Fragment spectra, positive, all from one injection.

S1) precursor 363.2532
81.0700:68 [C6H9+]
85.0649:119 [C5H9O+]
95.0855:74 [C7H11+]
107.0855:61 [C8H11+]
109.0647:94 [C7H9O+]
109.1011:70 [C8H13+]
151.0752:70 [C9H11O2+]
193.1221:124 [C12H17O2+ (loss of C10H18O2)]
261.1848:999 [C17H25O2+ (loss of C5H10O2)]
363.2497:60 [C22H35O4+ (precursor)]
-> Ion formula C22H35O4+; adduct and structure open. It comes off at 10.8 min.

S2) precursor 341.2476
81.0700:876 [C6H9+]
93.0699:629 [C7H9+]
95.0855:879 [C7H11+]
107.0855:791 [C8H11+]
109.0648:939 [C7H9O+]
109.1012:999 [C8H13+]
119.0855:853 [C9H11+]
121.1011:668
133.1010:558
147.1167:765 [C11H15+ (loss of C12H18O2)]
-> Ion formula C23H33O2+; adduct and structure open. It comes off at 10.8 min.

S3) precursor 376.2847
81.0700:641 [C6H9+]
95.0491:599 [C6H7O+]
95.0855:997 [C7H11+]
107.0854:899 [C8H11+]
109.1011:900 [C8H13+]
113.0596:706 [C6H9O2+]
119.0855:866 [C9H11+]
133.1011:621
147.1167:999 [C11H15+]
295.2267:646 [C18H31O3+ (loss of C5H7N)]
-> C23H38NO3+; most likely C23H34O3 as [M+NH4]+. No structure assigned. It comes off at 10.8 min.

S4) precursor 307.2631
81.0700:332 [C6H9+]
83.0856:318 [C6H11+]
95.0855:906 [C7H11+]
107.0855:336 [C8H11+]
109.1011:329 [C8H13+ (loss of C12H22O2)]
121.1011:316
133.1011:493
149.1324:686 [C11H17+ (loss of C9H18O2)]
289.2520:348 [C20H33O+ (loss of H2O)]
307.2632:999 [C20H35O2+ (precursor)]
-> C20H35O2+; most likely C20H34O2 as [M+H]+. No structure assigned. It comes off at 10.9 min.

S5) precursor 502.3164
81.0699:580 [C6H9+]
93.0699:608 [C7H9+]
95.0855:698 [C7H11+]
107.0854:736 [C8H11+]
109.1011:489 [C8H13+]
119.0852:499 [C9H11+]
121.1010:556
133.1011:999
149.0960:529 [C10H13O+]
159.1168:544 [C12H15+]
-> Ion formula C29H44NO6+; adduct and structure open. It comes off at 10.9 min.

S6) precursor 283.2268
81.0700:802 [C6H9+]
93.0699:673 [C7H9+ (loss of C10H22O3)]
95.0855:999 [C7H11+ (loss of C10H20O3)]
107.0854:684 [C8H11+ (loss of C9H20O3)]
109.1011:838 [C8H13+ (loss of C9H18O3)]
119.0854:569 [C9H11+ (loss of C8H20O3)]
121.1010:923
123.1166:631 [C9H15+ (loss of C8H16O3)]
135.1167:644 [C10H15+ (loss of C7H16O3)]
161.0961:874
-> Ion formula C17H31O3+; adduct and structure open. It comes off at 10.8 min.

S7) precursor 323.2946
81.0700:987 [C6H9+]
83.0856:649 [C6H11+]
95.0854:999 [C7H11+]
97.1011:605 [C7H13+]
107.0854:700 [C8H11+]
109.1012:733 [C8H13+]
121.1011:679
165.0911:525
178.1669:544
291.1955:653
-> Ion formula C21H39O2+; adduct and structure open. It comes off at 10.8 min.

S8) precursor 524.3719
86.0965:178 [C5H12N+]
95.0856:37
104.1069:776 [C5H14NO+]
107.0855:42 [C8H11+]
109.1012:36
124.9997:77 [C2H6O4P+]
184.0732:999 [C5H15NO4P+]
264.2686:40 [C18H34N+]
506.3600:83 [C26H53NO6P+ (loss of H2O)]
524.3721:200 [C26H55NO7P+ (precursor)]
-> LPC 18:0, C26H54NO7P, [M+H]+; lysophosphatidylcholine by its class-specific fragments. It comes off at 10.8 min.

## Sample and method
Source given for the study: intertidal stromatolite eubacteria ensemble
Instrument: Q Exactive
Preparation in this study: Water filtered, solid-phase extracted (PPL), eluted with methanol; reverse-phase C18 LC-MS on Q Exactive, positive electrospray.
Sample metadata: setting: stromatolite barrage pool; site: S8; method: C18 reverse phase, positive ESI, Q Exactive; material: pool water (dissolved organic matter)
Data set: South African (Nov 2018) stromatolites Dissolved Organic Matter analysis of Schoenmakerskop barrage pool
